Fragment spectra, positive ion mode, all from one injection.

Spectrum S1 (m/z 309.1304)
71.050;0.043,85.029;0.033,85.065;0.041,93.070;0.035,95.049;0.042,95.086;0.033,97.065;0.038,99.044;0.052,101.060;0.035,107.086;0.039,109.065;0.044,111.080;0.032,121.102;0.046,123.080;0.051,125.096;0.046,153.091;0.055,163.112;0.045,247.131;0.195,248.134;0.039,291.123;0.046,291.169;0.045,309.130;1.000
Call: Ion C14H22NaO6+, likely [M+Na]+ of C14H22O6; structure open. tR 1.9 min.
Peak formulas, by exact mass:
- 309.130 = precursor
- 247.131 = C13H20NaO3+
- 163.112 = C11H15O+
- 153.091 = C9H13O2+
- 125.096 = C8H13O+
- 123.080 = C8H11O+
- 121.102 = C9H13+
- 111.080 = C7H11O+
- 109.065 = C7H9O+
- 107.086 = C8H11+
- 101.060 = C5H9O2+
- 99.044 = C5H7O2+
- 97.065 = C6H9O+
- 95.086 = C7H11+
- 95.049 = C6H7O+
- 93.070 = C7H9+
- 85.065 = C5H9O+
- 85.029 = C4H5O2+
- 71.050 = C4H7O+

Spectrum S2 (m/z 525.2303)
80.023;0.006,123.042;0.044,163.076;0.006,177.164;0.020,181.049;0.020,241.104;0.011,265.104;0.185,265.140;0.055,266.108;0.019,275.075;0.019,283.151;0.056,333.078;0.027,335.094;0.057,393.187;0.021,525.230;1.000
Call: Ion C24H38NaO11+, likely [M+Na]+ of C24H38O11; structure open. tR 2.1 min.
Peak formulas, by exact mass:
- 525.230 = precursor
- 393.187 = C19H30NaO7+
- 335.094 = C11H20NaO10+
- 333.078 = C11H18NaO10+
- 283.151 = C13H24NaO5+
- 265.140 = C13H22NaO4+
- 265.104 = C12H18NaO5+
- 241.104 = C10H18NaO5+
- 181.049 = C9H9O4+
- 177.164 = C13H21+
- 123.042 = C5H8NaO2+
Ranked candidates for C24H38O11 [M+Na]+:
- Eriojaposide A, CC1=CC(=O)CC(C)(C)C1C=CC(C)OC1OC(COC2OCC(O)C(O)C2O)C(O)C(O)C1O, p=0.07
- CC(=O)C=CC1=C(C)CC(OC2OC(COC3OCC(O)(CO)C3O)C(O)C(O)C2O)CC1(C)C, p=0.03
- other, p=0.90

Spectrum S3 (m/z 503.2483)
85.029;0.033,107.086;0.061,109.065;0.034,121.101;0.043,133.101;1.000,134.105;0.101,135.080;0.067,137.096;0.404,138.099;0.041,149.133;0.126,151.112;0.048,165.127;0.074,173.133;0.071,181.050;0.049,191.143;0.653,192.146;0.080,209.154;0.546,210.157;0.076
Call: Ion formula C24H39O11+; adduct and structure open. Likely class: Fatty Acyls. tR 2.1 min.
Peak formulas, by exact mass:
- 209.154 = C13H21O2+
- 191.143 = C13H19O+
- 181.050 = C9H9O4+
- 173.133 = C13H17+
- 165.127 = C11H17O+
- 151.112 = C10H15O+
- 149.133 = C11H17+
- 137.096 = C9H13O+
- 135.080 = C9H11O+
- 133.101 = C10H13+
- 121.101 = C9H13+
- 107.086 = C8H11+

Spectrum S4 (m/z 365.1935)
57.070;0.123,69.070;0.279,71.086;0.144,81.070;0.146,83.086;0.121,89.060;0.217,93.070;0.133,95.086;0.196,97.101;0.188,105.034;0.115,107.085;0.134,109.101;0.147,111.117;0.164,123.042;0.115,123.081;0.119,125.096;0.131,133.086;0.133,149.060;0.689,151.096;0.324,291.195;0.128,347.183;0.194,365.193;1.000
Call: Ion formula C18H30NaO6+; adduct and structure open. This ion alone may not settle the call. tR 3.4 min.
Peak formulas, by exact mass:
- 365.193 = precursor
- 347.183 = C18H28NaO5+
- 151.096 = C6H15O4+
- 149.060 = C9H9O2+
- 133.086 = C6H13O3+
- 125.096 = C8H13O+
- 123.081 = C8H11O+
- 123.042 = C5H8NaO2+
- 111.117 = C8H15+
- 109.101 = C8H13+
- 107.085 = C8H11+
- 105.034 = C7H5O+
- 97.101 = C7H13+
- 95.086 = C7H11+
- 93.070 = C7H9+
- 89.060 = C4H9O2+
- 83.086 = C6H11+
- 81.070 = C6H9+
- 71.086 = C5H11+
- 69.070 = C5H9+
- 57.070 = C4H9+

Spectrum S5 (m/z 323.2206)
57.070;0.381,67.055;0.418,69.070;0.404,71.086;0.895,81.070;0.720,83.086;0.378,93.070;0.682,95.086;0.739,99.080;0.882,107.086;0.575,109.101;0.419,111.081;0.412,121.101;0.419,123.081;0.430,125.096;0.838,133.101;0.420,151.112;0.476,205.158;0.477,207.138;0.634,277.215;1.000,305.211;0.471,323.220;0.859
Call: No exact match. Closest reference: FA 18:3;O ([M+H]+ 295.2268), shifted by +27.9949 (+CO). Likely C19H30O4, observed as [M+H]+. The scaffold is a hypothesis. tR 3.6 min.
Peak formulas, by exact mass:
- 323.220 = precursor
- 305.211 = C19H29O3+
- 277.215 = C18H29O2+
- 207.138 = C13H19O2+
- 151.112 = C10H15O+
- 133.101 = C10H13+
- 125.096 = C8H13O+
- 123.081 = C8H11O+
- 121.101 = C9H13+
- 111.081 = C7H11O+
- 109.101 = C8H13+
- 107.086 = C8H11+
- 99.080 = C6H11O+
- 95.086 = C7H11+
- 93.070 = C7H9+
- 83.086 = C6H11+
- 81.070 = C6H9+
- 71.086 = C5H11+
- 69.070 = C5H9+
- 67.055 = C5H7+
- 57.070 = C4H9+

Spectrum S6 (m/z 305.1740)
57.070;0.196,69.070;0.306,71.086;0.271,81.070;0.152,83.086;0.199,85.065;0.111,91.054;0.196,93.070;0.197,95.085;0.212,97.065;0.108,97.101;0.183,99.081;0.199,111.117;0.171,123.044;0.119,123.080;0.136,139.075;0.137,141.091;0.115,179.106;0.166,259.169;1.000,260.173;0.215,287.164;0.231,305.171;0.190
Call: Best ion formula, uncertain: C18H25O4+. tR 3.7 min.
Peak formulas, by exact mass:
- 305.171 = precursor
- 287.164 = C18H23O3+
- 259.169 = C17H23O2+
- 179.106 = C11H15O2+
- 141.091 = C8H13O2+
- 139.075 = C8H11O2+
- 123.080 = C8H11O+
- 123.044 = C7H7O2+
- 111.117 = C8H15+
- 99.081 = C6H11O+
- 97.101 = C7H13+
- 97.065 = C6H9O+
- 95.085 = C7H11+
- 93.070 = C7H9+
- 91.054 = C7H7+
- 85.065 = C5H9O+
- 83.086 = C6H11+
- 81.070 = C6H9+
- 71.086 = C5H11+
- 69.070 = C5H9+
- 57.070 = C4H9+

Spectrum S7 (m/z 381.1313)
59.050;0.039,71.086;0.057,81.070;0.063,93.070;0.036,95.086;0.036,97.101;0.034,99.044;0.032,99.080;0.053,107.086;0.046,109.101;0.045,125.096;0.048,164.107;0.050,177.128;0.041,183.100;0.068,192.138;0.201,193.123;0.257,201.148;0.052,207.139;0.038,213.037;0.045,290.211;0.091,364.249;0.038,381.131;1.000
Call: Ion C20H22NaO6+, likely [M+Na]+ of C20H22O6; structure open. tR 3.8 min.
Peak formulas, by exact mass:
- 381.131 = precursor
- 213.037 = C7H10NaO6+
- 207.139 = C13H19O2+
- 193.123 = C12H17O2+
- 183.100 = C8H16NaO3+
- 177.128 = C12H17O+
- 125.096 = C8H13O+
- 109.101 = C8H13+
- 107.086 = C8H11+
- 99.080 = C6H11O+
- 99.044 = C5H7O2+
- 97.101 = C7H13+
- 95.086 = C7H11+
- 93.070 = C7H9+
- 81.070 = C6H9+
- 71.086 = C5H11+
- 59.050 = C3H7O+

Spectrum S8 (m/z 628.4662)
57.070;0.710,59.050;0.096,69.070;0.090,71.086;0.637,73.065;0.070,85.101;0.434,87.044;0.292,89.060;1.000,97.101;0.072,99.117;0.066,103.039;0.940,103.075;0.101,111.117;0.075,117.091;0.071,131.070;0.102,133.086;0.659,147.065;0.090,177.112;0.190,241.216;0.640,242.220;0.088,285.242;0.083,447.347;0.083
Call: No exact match. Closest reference: Polidocanol, CCCCCCCCCCCCOCCOCCOCCOCCOCCOCCOCCOCCOCCO ([M+NH4]+ 600.4681), shifted by +27.9949 (+CO). Ion C31H66NO11+, neutral C31H62O11. Treat the relationship as a lead only. tR 4.6 min.
Peak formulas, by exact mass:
- 285.242 = C17H33O3+
- 241.216 = C15H29O2+
- 177.112 = C8H17O4+
- 133.086 = C6H13O3+
- 131.070 = C6H11O3+
- 117.091 = C6H13O2+
- 111.117 = C8H15+
- 99.117 = C7H15+
- 97.101 = C7H13+
- 89.060 = C4H9O2+
- 87.044 = C4H7O2+
- 85.101 = C6H13+
- 73.065 = C4H9O+
- 71.086 = C5H11+
- 69.070 = C5H9+
- 57.070 = C4H9+

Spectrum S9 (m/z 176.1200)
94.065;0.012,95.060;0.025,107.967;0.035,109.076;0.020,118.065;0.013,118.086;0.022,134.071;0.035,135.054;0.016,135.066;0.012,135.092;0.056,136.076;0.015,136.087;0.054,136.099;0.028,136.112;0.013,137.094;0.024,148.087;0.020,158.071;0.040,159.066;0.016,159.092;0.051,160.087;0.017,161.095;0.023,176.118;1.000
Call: Ion formula C10H14N3+; adduct and structure open. tR 7.7 min.
Peak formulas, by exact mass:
- 176.118 = precursor
- 161.095 = C9H11N3+•
- 160.087 = C9H10N3+
- 159.092 = C10H11N2+
- 148.087 = C8H10N3+
- 137.094 = C7H11N3+•
- 136.112 = C9H14N+
- 136.099 = C8H12N2+•
- 136.087 = C7H10N3+
- 135.092 = C8H11N2+
- 134.071 = C7H8N3+
- 118.065 = C8H8N+
- 109.076 = C6H9N2+
- 95.060 = C5H7N2+
- 94.065 = C6H8N+

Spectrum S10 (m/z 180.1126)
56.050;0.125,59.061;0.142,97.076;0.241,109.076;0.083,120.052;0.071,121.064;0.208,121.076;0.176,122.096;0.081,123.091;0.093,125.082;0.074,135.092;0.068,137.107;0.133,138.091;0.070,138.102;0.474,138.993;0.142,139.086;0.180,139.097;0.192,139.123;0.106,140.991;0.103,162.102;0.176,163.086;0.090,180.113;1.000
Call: Ion formula C9H14N3O+; adduct and structure open. tR 7.7 min.
Peak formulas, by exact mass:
- 180.113 = precursor
- 163.086 = C9H11N2O+
- 162.102 = C9H12N3+
- 139.086 = C7H11N2O+
- 138.102 = C7H12N3+
- 138.091 = C8H12NO+
- 137.107 = C8H13N2+
- 135.092 = C8H11N2+
- 123.091 = C7H11N2+
- 122.096 = C8H12N+
- 121.076 = C7H9N2+
- 121.064 = C8H9O+
- 109.076 = C6H9N2+
- 97.076 = C5H9N2+
- 59.061 = C2H7N2+
- 56.050 = C3H6N+

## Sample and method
Organism or sample type: Homo sapiens
Mass spectrometer: Q Exactive
Time: day 8
Extract: ethanol-water (9:1)
Method: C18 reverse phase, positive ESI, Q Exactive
Material: oral cavity swab
MassIVE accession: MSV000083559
